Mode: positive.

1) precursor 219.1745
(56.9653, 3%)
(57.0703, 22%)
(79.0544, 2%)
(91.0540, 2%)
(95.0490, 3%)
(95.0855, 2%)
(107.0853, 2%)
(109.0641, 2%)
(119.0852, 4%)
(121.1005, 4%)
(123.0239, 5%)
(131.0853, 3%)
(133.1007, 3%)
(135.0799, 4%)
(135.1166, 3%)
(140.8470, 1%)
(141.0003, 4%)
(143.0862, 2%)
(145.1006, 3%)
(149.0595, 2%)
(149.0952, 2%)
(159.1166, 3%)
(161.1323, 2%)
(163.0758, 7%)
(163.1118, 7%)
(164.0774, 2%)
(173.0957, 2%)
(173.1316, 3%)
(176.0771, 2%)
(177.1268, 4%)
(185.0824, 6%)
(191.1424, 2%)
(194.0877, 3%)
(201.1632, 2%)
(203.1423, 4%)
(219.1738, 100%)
Composition C15H23O+; not identified further. (p = 1.00). Elutes at 3.9 min.
Fragment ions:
- 219.1738 = C15H23O+ (precursor)
- 203.1423 = C14H19O+
- 201.1632 = C15H21+
- 191.1424 = C13H19O+
- 177.1268 = C12H17O+
- 173.1316 = C13H17+
- 163.1118 = C11H15O+
- 161.1323 = C12H17+
- 159.1166 = C12H15+
- 149.0952 = C10H13O+
- 145.1006 = C11H13+
- 135.1166 = C10H15+
- 135.0799 = C9H11O+
- 133.1007 = C10H13+
- 131.0853 = C10H11+
- 121.1005 = C9H13+
- 119.0852 = C9H11+
- 109.0641 = C7H9O+
- 107.0853 = C8H11+
- 95.0855 = C7H11+
- 95.0490 = C6H7O+
- 91.0540 = C7H7+
- 79.0544 = C6H7+
- 57.0703 = C4H9+

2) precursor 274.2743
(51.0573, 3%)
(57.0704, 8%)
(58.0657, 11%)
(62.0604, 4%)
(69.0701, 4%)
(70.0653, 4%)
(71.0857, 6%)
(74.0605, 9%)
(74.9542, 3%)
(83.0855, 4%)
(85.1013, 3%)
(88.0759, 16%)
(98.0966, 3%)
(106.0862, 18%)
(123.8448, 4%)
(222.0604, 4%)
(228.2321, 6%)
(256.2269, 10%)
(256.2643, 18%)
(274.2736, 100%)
Composition C16H36NO2+; not identified further. (p = 1.00). Elutes at 3.9 min.
Fragment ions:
- 274.2736 = C16H36NO2+ (precursor)
- 256.2643 = C16H34NO+
- 228.2321 = C14H30NO+
- 106.0862 = C4H12NO2+
- 98.0966 = C6H12N+
- 88.0759 = C4H10NO+
- 85.1013 = C6H13+
- 83.0855 = C6H11+
- 74.0605 = C3H8NO+
- 71.0857 = C5H11+
- 70.0653 = C4H8N+
- 69.0701 = C5H9+
- 62.0604 = C2H8NO+
- 58.0657 = C3H8N+
- 57.0704 = C4H9+
Candidates, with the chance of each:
- Palmitic acid, CCCCCCCCCCCCCCCC(=O)O as [M+NH4]+ 0.30
- Lauryldiethanolamine, CCCCCCCCCCCCN(CCO)CCO as [M+H]+ 0.11
- none of these 0.59

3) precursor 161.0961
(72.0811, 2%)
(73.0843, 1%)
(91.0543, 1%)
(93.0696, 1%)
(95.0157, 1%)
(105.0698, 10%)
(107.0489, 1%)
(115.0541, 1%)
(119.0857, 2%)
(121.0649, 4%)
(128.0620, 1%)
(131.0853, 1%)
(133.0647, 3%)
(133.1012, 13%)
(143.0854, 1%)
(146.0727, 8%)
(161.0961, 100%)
Composition C11H13O+; not identified further. (p = 1.00). Elutes at 3.9 min.
Fragment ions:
- 161.0961 = C11H13O+ (precursor)
- 146.0727 = C10H10O+•
- 143.0854 = C11H11+
- 133.1012 = C10H13+
- 133.0647 = C9H9O+
- 131.0853 = C10H11+
- 121.0649 = C8H9O+
- 119.0857 = C9H11+
- 115.0541 = C9H7+
- 107.0489 = C7H7O+
- 105.0698 = C8H9+
- 93.0696 = C7H9+
- 91.0543 = C7H7+
Candidates, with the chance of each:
- 2,8-dimethyl-3,4-dihydro-2H-chromen-4-ol, Cc1cccc2c1OC(C)CC2O as [M+H-H2O]+ 0.04
- 2,6-dimethyl-2H-chromene, Cc1ccc2c(c1)C=CC(C)O2 as [M+H]+ 0.03
- 2,7-dimethyl-2H-chromene, Cc1ccc2c(c1)OC(C)C=C2 as [M+H]+ 0.03
- Cc1ccc2c(c1)C(O)C(C)CO2 as [M+H-H2O]+ (in silico) 0.03
- none of these 0.87

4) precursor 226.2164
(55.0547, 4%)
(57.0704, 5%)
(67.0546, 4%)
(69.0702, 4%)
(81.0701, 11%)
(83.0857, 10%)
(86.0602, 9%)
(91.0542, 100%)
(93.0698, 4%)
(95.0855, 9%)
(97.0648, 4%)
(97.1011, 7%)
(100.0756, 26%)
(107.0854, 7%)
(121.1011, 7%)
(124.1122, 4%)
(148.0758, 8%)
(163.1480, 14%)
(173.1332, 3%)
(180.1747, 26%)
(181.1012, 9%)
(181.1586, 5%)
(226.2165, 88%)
Composition C14H28NO+; not identified further. (p = 0.99). Elutes at 3.7 min.
Fragment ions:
- 226.2165 = C14H28NO+ (precursor)
- 181.1586 = C12H21O+
- 180.1747 = C12H22N+
- 163.1480 = C12H19+
- 121.1011 = C9H13+
- 107.0854 = C8H11+
- 100.0756 = C5H10NO+
- 97.1011 = C7H13+
- 95.0855 = C7H11+
- 91.0542 = C7H7+
- 86.0602 = C4H8NO+
- 83.0857 = C6H11+
- 81.0701 = C6H9+
- 69.0702 = C5H9+
- 57.0704 = C4H9+
- 55.0547 = C4H7+

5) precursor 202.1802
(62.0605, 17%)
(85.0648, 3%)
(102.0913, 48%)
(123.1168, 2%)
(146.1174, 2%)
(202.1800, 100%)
[M+H]+, C11H23NO2, CC1(C)CC(O)CC(C)(C)N1CCO, 4-Hydroxy-1-(2-hydroxyethyl)-2,2,6,6-tetramethylpiperidine [level 2]. Elutes at 0.3 min.
Fragment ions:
- 202.1800 = C11H24NO2+ (precursor)
- 146.1174 = C7H16NO2+
- 123.1168 = C9H15+
- 102.0913 = C5H12NO+
- 85.0648 = C5H9O+
- 62.0605 = C2H8NO+

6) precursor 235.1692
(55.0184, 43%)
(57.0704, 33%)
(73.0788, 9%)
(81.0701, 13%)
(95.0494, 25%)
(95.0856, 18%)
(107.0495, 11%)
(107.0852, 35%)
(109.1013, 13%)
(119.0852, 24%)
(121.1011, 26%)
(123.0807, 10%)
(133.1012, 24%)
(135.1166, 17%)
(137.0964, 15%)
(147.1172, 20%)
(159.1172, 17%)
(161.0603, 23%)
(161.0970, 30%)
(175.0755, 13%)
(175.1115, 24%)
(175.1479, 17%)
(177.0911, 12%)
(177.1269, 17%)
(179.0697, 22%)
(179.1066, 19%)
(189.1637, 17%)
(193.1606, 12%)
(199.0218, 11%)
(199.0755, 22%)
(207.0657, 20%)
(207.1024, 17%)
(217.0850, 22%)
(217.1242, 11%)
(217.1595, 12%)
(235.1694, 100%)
Composition C15H23O2+; not identified further. (p = 0.99). Elutes at 3.9 min.
Fragment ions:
- 235.1694 = C15H23O2+ (precursor)
- 217.1595 = C15H21O+
- 189.1637 = C14H21+
- 179.1066 = C11H15O2+
- 177.1269 = C12H17O+
- 177.0911 = C11H13O2+
- 175.1479 = C13H19+
- 175.1115 = C12H15O+
- 161.0970 = C11H13O+
- 159.1172 = C12H15+
- 147.1172 = C11H15+
- 137.0964 = C9H13O+
- 135.1166 = C10H15+
- 133.1012 = C10H13+
- 123.0807 = C8H11O+
- 121.1011 = C9H13+
- 119.0852 = C9H11+
- 109.1013 = C8H13+
- 107.0852 = C8H11+
- 107.0495 = C7H7O+
- 95.0856 = C7H11+
- 95.0494 = C6H7O+
- 81.0701 = C6H9+
- 57.0704 = C4H9+
- 55.0184 = C3H3O+

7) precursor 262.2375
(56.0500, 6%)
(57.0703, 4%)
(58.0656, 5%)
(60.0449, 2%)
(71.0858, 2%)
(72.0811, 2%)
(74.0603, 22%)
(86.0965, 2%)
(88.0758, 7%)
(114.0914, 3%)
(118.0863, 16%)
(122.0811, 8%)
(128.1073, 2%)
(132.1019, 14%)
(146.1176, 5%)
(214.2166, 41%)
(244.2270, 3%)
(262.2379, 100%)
Composition C14H32NO3+; not identified further. (p = 0.98). Elutes at 3.6 min.
Fragment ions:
- 262.2379 = C14H32NO3+ (precursor)
- 244.2270 = C14H30NO2+
- 214.2166 = C13H28NO+
- 146.1176 = C7H16NO2+
- 132.1019 = C6H14NO2+
- 128.1073 = C7H14NO+
- 122.0811 = C4H12NO3+
- 118.0863 = C5H12NO2+
- 114.0914 = C6H12NO+
- 88.0758 = C4H10NO+
- 86.0965 = C5H12N+
- 74.0603 = C3H8NO+
- 72.0811 = C4H10N+
- 60.0449 = C2H6NO+
- 58.0656 = C3H8N+
- 57.0703 = C4H9+
- 56.0500 = C3H6N+

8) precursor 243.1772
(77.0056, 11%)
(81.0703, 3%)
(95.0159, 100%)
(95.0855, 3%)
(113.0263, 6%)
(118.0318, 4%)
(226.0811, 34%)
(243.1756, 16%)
No annotation. Elutes at 4.0 min.

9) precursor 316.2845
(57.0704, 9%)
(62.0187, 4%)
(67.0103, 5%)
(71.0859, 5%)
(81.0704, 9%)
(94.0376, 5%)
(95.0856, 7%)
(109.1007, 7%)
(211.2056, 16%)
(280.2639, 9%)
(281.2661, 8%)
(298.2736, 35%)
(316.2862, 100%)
Composition C18H38NO3+; not identified further. (p = 0.99). Elutes at 4.0 min.
Fragment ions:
- 316.2862 = C18H38NO3+ (precursor)
- 298.2736 = C18H36NO2+
- 280.2639 = C18H34NO+
- 211.2056 = C14H27O+
- 109.1007 = C8H13+
- 95.0856 = C7H11+
- 81.0704 = C6H9+
- 71.0859 = C5H11+
- 57.0704 = C4H9+

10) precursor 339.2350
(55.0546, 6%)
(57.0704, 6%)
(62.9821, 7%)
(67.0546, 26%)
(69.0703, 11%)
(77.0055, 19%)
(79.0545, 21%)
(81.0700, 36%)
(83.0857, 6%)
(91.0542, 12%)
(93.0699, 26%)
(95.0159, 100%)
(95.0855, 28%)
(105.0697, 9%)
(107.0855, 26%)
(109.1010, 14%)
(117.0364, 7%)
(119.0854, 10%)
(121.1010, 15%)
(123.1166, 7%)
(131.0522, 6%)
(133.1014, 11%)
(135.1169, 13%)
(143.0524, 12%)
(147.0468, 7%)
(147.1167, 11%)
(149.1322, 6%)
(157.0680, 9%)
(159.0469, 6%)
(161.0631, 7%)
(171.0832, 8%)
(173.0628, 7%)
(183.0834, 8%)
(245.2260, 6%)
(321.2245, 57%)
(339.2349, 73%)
Formula only (level 4): ion C20H35O2S+; adduct uncertain. Elutes at 4.0 min.
Fragment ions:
- 339.2349 = C20H35O2S+ (precursor)
- 321.2245 = C20H33OS+
- 245.2260 = C18H29+
- 183.0834 = C10H15OS+
- 173.0628 = C8H13O2S+
- 171.0832 = C9H15OS+
- 161.0631 = C7H13O2S+
- 159.0469 = C7H11O2S+
- 157.0680 = C8H13OS+
- 149.1322 = C11H17+
- 147.1167 = C11H15+
- 147.0468 = C6H11O2S+
- 143.0524 = C7H11OS+
- 135.1169 = C10H15+
- 133.1014 = C10H13+
- 131.0522 = C6H11OS+
- 123.1166 = C9H15+
- 121.1010 = C9H13+
- 119.0854 = C9H11+
- 117.0364 = C5H9OS+
- 109.1010 = C8H13+
- 107.0855 = C8H11+
- 105.0697 = C8H9+
- 95.0855 = C7H11+
- 95.0159 = C2H7O2S+
- 93.0699 = C7H9+
- 91.0542 = C7H7+
- 83.0857 = C6H11+
- 81.0700 = C6H9+
- 79.0545 = C6H7+
- 77.0055 = C2H5OS+
- 69.0703 = C5H9+
- 67.0546 = C5H7+
- 57.0704 = C4H9+
- 55.0546 = C4H7+

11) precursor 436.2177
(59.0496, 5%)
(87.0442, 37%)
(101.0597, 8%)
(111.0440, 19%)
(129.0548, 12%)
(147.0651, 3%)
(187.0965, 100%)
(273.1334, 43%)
Level 4: C19H30O10 | [M+NH4]+. Elutes at 3.9 min.
Fragment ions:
- 273.1334 = C13H21O6+
- 187.0965 = C9H15O4+
- 129.0548 = C6H9O3+
- 111.0440 = C6H7O2+
- 101.0597 = C5H9O2+
- 87.0442 = C4H7O2+
- 59.0496 = C3H7O+

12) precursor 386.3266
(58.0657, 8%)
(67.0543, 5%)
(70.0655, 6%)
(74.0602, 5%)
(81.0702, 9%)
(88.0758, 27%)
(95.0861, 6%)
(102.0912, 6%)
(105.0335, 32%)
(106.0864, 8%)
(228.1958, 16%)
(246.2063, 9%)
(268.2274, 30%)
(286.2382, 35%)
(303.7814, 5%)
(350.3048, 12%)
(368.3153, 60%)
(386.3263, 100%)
Composition C22H44NO4+; not identified further. (p = 0.96). Elutes at 3.9 min.
Fragment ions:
- 386.3263 = C22H44NO4+ (precursor)
- 368.3153 = C22H42NO3+
- 350.3048 = C22H40NO2+
- 286.2382 = C16H32NO3+
- 268.2274 = C16H30NO2+
- 246.2063 = C13H28NO3+
- 228.1958 = C13H26NO2+
- 106.0864 = C4H12NO2+
- 105.0335 = C7H5O+
- 102.0912 = C5H12NO+
- 95.0861 = C7H11+
- 88.0758 = C4H10NO+
- 81.0702 = C6H9+
- 74.0602 = C3H8NO+
- 70.0655 = C4H8N+
- 67.0543 = C5H7+
- 58.0657 = C3H8N+

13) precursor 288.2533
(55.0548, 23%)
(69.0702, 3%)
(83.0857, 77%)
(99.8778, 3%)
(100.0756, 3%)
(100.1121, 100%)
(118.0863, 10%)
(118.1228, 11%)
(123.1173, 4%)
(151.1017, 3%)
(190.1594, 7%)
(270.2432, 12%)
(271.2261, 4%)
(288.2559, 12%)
C16H34NO3+; most likely C16H33NO3 as [M+H]+. No structure assigned. Class: Fatty Acyls. (p = 0.93). Elutes at 3.9 min.
Fragment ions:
- 288.2559 = C16H34NO3+ (precursor)
- 270.2432 = C16H32NO2+
- 190.1594 = C13H20N+
- 123.1173 = C9H15+
- 118.1228 = C6H16NO+
- 118.0863 = C5H12NO2+
- 100.1121 = C6H14N+
- 83.0857 = C6H11+
- 55.0548 = C4H7+
Candidates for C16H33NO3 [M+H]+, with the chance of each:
- NCCCCCCOC(=O)CCCCCCCCCO (in silico) 0.08
- O=C(CCCCCCCCCO)NCCCCCCO (in silico) 0.03
- none of these 0.89

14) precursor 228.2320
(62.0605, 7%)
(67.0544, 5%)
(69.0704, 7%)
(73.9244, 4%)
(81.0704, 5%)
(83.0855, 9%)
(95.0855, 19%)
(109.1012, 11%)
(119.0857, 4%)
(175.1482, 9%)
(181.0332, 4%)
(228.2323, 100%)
Composition C14H30NO+; not identified further. (p = 0.99). Elutes at 3.1 min.
Fragment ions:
- 228.2323 = C14H30NO+ (precursor)
- 109.1012 = C8H13+
- 95.0855 = C7H11+
- 83.0855 = C6H11+
- 81.0704 = C6H9+
- 69.0704 = C5H9+
- 67.0544 = C5H7+
- 62.0605 = C2H8NO+

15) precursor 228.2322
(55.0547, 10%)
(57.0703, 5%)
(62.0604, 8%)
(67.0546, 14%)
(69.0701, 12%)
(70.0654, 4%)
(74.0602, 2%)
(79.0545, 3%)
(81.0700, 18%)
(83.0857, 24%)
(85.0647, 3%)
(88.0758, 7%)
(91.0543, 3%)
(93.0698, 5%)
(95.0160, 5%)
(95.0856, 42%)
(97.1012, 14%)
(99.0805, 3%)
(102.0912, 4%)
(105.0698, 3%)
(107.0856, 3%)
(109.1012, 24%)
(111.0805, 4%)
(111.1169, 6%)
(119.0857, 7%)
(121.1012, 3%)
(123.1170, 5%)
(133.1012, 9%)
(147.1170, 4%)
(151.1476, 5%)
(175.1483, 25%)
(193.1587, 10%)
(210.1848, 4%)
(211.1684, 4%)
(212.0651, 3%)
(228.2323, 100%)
C14H30NO+; most likely C14H29NO as [M+H]+. No structure assigned. (p = 0.95). Elutes at 3.7 min.
Fragment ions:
- 228.2323 = C14H30NO+ (precursor)
- 151.1476 = C11H19+
- 123.1170 = C9H15+
- 121.1012 = C9H13+
- 111.1169 = C8H15+
- 111.0805 = C7H11O+
- 109.1012 = C8H13+
- 107.0856 = C8H11+
- 102.0912 = C5H12NO+
- 99.0805 = C6H11O+
- 97.1012 = C7H13+
- 95.0856 = C7H11+
- 93.0698 = C7H9+
- 88.0758 = C4H10NO+
- 85.0647 = C5H9O+
- 83.0857 = C6H11+
- 81.0700 = C6H9+
- 79.0545 = C6H7+
- 74.0602 = C3H8NO+
- 70.0654 = C4H8N+
- 69.0701 = C5H9+
- 67.0546 = C5H7+
- 62.0604 = C2H8NO+
- 57.0703 = C4H9+
- 55.0547 = C4H7+
Candidates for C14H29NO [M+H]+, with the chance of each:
- 2-aminotetradec-3-en-1-ol, CCCCCCCCCCC=CC(N)CO 0.27
- none of these 0.73

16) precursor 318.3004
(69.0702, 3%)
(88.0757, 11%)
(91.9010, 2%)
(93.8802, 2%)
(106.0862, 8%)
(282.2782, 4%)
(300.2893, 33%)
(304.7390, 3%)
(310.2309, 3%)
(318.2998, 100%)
Composition C18H40NO3+; not identified further. (p = 1.00). Elutes at 3.4 min.
Fragment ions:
- 318.2998 = C18H40NO3+ (precursor)
- 300.2893 = C18H38NO2+
- 282.2782 = C18H36NO+
- 106.0862 = C4H12NO2+
- 88.0757 = C4H10NO+
- 69.0702 = C5H9+

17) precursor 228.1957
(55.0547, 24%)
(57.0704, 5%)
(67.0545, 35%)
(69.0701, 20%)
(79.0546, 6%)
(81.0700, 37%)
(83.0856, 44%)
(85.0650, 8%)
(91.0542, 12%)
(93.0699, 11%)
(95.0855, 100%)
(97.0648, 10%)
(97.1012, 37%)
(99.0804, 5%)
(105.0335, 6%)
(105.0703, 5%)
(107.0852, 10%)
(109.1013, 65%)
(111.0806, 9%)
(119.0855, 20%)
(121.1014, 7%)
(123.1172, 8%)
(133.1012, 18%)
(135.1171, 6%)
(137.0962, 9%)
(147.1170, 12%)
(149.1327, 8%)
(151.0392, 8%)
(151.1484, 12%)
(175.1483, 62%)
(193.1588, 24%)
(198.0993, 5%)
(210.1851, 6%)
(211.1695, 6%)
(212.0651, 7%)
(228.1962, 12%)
Composition C13H26NO2+; not identified further. Class: Fatty Acyls. (p = 1.00). Elutes at 4.1 min.
Fragment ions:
- 228.1962 = C13H26NO2+ (precursor)
- 211.1695 = C13H23O2+
- 210.1851 = C13H24NO+
- 193.1588 = C13H21O+
- 175.1483 = C13H19+
- 151.1484 = C11H19+
- 149.1327 = C11H17+
- 147.1170 = C11H15+
- 135.1171 = C10H15+
- 133.1012 = C10H13+
- 123.1172 = C9H15+
- 121.1014 = C9H13+
- 119.0855 = C9H11+
- 111.0806 = C7H11O+
- 109.1013 = C8H13+
- 107.0852 = C8H11+
- 105.0703 = C8H9+
- 99.0804 = C6H11O+
- 97.1012 = C7H13+
- 97.0648 = C6H9O+
- 95.0855 = C7H11+
- 93.0699 = C7H9+
- 91.0542 = C7H7+
- 85.0650 = C5H9O+
- 83.0856 = C6H11+
- 81.0700 = C6H9+
- 79.0546 = C6H7+
- 69.0701 = C5H9+
- 67.0545 = C5H7+
- 57.0704 = C4H9+
- 55.0547 = C4H7+

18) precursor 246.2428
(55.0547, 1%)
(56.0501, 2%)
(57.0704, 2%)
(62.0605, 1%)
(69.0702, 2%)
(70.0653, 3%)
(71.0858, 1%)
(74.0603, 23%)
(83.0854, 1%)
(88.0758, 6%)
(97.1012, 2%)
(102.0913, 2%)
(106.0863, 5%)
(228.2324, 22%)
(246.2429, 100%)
C14H32NO2+; most likely C14H31NO2 as [M+H]+. No structure assigned. (p = 0.95). Elutes at 3.9 min.
Fragment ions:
- 246.2429 = C14H32NO2+ (precursor)
- 228.2324 = C14H30NO+
- 106.0863 = C4H12NO2+
- 102.0913 = C5H12NO+
- 97.1012 = C7H13+
- 88.0758 = C4H10NO+
- 83.0854 = C6H11+
- 74.0603 = C3H8NO+
- 70.0653 = C4H8N+
- 69.0702 = C5H9+
- 62.0605 = C2H8NO+
- 57.0704 = C4H9+
- 56.0501 = C3H6N+
- 55.0547 = C4H7+
Candidates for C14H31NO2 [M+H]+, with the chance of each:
- 2-(2-hydroxyethylamino)dodecan-1-ol, CCCCCCCCCCC(CO)NCCO 0.34
- 1-(2-hydroxyethylamino)dodecan-2-ol, CCCCCCCCCCC(O)CNCCO 0.09
- none of these 0.57

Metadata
Mass spectrometer: Q Exactive
This injection: run type: blank
Project: Bacteriophage
